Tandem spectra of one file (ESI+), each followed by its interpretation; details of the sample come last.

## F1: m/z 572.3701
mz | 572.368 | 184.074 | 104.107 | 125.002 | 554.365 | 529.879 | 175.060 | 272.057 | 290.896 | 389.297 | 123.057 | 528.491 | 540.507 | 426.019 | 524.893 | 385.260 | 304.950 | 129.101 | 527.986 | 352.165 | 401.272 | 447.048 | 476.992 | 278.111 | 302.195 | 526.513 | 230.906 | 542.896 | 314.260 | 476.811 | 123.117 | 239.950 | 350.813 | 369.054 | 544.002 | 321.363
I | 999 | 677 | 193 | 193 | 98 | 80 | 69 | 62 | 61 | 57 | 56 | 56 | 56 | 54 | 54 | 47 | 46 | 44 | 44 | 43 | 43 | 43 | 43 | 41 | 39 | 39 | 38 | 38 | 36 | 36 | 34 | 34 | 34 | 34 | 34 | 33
Fragments are those of a lysophosphatidylcholine. Mass fits LPC 22:4, C30H54NO7P, as [M+H]+. Observed at 286 s.

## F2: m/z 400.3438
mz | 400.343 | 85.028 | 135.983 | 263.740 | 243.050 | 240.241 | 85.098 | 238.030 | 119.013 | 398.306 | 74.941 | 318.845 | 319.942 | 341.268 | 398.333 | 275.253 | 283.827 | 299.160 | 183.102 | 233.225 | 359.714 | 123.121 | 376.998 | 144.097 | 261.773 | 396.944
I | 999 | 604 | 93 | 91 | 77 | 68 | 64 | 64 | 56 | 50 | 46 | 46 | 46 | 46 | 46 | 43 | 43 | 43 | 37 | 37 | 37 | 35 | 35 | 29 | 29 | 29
Composition C23H46NO4+; not identified further. Observed at 286 s.

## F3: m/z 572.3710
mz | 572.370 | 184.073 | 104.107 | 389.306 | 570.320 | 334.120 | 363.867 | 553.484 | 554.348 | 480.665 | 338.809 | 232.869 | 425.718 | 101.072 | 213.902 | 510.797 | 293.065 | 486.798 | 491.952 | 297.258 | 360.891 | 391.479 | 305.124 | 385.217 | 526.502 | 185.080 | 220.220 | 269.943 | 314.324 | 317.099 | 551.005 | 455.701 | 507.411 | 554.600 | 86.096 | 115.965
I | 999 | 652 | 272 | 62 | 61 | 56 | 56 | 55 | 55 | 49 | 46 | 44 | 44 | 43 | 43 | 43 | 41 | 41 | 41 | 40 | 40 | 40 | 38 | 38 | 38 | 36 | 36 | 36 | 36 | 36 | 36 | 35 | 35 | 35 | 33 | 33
Lipid: LPC 22:4 (C30H54NO7P, [M+H]+). Observed at 288 s.

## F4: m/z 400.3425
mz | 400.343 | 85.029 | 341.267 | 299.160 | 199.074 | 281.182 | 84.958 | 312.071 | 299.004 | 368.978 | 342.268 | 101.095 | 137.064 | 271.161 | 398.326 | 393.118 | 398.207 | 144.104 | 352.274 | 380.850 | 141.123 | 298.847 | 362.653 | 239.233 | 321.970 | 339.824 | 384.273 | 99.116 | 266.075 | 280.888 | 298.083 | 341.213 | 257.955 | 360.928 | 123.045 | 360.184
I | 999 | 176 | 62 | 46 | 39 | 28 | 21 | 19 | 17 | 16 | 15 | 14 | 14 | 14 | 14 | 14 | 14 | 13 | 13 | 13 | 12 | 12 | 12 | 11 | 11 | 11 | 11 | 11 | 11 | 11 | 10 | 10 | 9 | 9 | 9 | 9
Composition C23H46NO4+; not identified further. Observed at 288 s.

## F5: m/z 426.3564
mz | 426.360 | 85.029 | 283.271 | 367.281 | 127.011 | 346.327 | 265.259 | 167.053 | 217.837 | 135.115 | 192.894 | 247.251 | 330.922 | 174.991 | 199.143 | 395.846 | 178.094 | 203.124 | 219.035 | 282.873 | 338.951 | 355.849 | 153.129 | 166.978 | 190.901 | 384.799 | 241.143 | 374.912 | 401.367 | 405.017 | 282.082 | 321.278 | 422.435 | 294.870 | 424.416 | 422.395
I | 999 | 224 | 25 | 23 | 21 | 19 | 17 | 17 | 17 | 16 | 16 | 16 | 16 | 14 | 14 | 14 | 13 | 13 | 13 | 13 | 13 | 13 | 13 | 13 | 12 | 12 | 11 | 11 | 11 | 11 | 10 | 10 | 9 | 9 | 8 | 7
Composition C25H48NO4+; not identified further. Observed at 302 s.

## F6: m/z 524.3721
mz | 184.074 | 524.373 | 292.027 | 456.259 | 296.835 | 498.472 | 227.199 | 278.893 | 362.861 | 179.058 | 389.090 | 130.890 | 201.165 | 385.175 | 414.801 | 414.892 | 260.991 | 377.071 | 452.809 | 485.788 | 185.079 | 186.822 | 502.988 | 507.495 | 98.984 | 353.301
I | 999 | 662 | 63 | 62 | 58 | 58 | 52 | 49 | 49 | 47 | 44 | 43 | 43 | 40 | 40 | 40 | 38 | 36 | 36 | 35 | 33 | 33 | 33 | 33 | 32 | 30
Composition C26H55NO7P+; not identified further. Observed at 309 s.

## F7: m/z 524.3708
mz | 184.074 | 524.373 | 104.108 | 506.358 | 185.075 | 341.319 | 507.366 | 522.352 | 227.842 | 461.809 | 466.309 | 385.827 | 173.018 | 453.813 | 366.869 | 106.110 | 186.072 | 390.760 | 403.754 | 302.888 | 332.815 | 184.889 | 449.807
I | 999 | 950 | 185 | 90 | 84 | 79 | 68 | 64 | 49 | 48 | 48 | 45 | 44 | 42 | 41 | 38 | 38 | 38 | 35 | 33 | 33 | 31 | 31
Lipid: LPC 18:0 (C26H54NO7P, [M+H]+). Observed at 318 s.

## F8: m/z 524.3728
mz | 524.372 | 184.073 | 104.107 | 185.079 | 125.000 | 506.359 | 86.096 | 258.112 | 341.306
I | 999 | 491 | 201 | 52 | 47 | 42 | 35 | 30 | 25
LPC 18:0, C26H54NO7P, [M+H]+; lysophosphatidylcholine by its class-specific fragments. Observed at 320 s.

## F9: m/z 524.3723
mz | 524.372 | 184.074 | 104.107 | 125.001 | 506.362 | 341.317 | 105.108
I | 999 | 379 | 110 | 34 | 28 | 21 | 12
Lipid: LPC 18:0 (C26H54NO7P, [M+H]+). Observed at 321 s.

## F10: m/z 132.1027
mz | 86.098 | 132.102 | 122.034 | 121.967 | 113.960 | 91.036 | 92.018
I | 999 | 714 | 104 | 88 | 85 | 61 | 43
Ion C6H14NO2+, likely [M+H]+ of C6H13NO2; structure open. Observed at 364 s.
Ranked candidates for C6H13NO2 [M+H]+: Leucine, CC(C)CC(N)C(=O)O (30%); Isoleucine, CCC(C)C(N)C(=O)O (7%); none of these (63%)

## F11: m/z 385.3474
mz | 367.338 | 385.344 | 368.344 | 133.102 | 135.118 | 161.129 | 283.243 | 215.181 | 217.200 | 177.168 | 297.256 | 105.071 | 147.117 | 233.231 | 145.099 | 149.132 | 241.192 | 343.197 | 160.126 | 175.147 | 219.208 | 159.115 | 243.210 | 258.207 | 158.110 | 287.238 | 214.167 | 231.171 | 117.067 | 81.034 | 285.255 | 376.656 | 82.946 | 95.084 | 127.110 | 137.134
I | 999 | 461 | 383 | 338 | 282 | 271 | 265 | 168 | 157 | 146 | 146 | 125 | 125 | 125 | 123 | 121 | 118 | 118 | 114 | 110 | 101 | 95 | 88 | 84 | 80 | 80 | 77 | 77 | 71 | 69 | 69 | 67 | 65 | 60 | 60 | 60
Composition C27H45O+; not identified further. Observed at 418 s.

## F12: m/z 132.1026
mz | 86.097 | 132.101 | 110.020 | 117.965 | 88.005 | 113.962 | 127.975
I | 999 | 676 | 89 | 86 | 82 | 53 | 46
Ion C6H14NO2+, likely [M+H]+ of C6H13NO2; structure open. Observed at 432 s.
Ranked candidates for C6H13NO2 [M+H]+: Isoleucine, CCC(C)C(N)C(=O)O (23%); Leucine, CC(C)CC(N)C(=O)O (6%); none of these (71%)

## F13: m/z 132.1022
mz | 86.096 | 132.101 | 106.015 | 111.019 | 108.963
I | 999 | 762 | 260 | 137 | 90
Ion C6H14NO2+, likely [M+H]+ of C6H13NO2; structure open. Class: Carboxylic acids and derivatives. Observed at 463 s.
Ranked candidates for C6H13NO2 [M+H]+: Isoleucine, CCC(C)C(N)C(=O)O (30%); Leucine, CC(C)CC(N)C(=O)O (4%); none of these (66%)

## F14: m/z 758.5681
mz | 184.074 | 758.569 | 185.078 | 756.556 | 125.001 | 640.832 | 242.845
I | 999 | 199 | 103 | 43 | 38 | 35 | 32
PC 34:2, C42H80NO8P, [M+H]+; phosphatidylcholine by its class-specific fragments. Only the total of carbons and double bonds is known. Observed at 468 s.

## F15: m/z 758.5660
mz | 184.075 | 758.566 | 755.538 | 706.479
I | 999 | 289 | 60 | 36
[M+H]+ of PC 34:2, C42H80NO8P (rule-based lipid annotation). Sum composition; the individual chains are not resolved. Observed at 469 s.

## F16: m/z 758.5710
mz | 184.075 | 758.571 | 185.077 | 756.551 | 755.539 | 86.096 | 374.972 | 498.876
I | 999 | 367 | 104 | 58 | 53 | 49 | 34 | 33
Lipid: PC 34:2 (C42H80NO8P, [M+H]+). Observed at 475 s.

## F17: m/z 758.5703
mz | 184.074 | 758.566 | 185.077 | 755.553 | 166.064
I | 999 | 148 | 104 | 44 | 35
Fragments are those of a phosphatidylcholine. Mass fits PC 34:2, C42H80NO8P, as [M+H]+. Observed at 476 s.

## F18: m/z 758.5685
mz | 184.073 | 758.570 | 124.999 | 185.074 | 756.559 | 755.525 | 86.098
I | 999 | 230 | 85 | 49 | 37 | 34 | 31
PC 34:2, C42H80NO8P, [M+H]+; phosphatidylcholine by its class-specific fragments. Observed at 484 s.

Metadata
Sample origin: Mus musculus
Acquired on: Bruker impact HD (Q-TOF)
Preparation in this study: Tissue and biofluid extracts analysed by LC-MS/MS on a Bruker impact HD Q-TOF.
Run details: time: embryonic day 17.5
Study: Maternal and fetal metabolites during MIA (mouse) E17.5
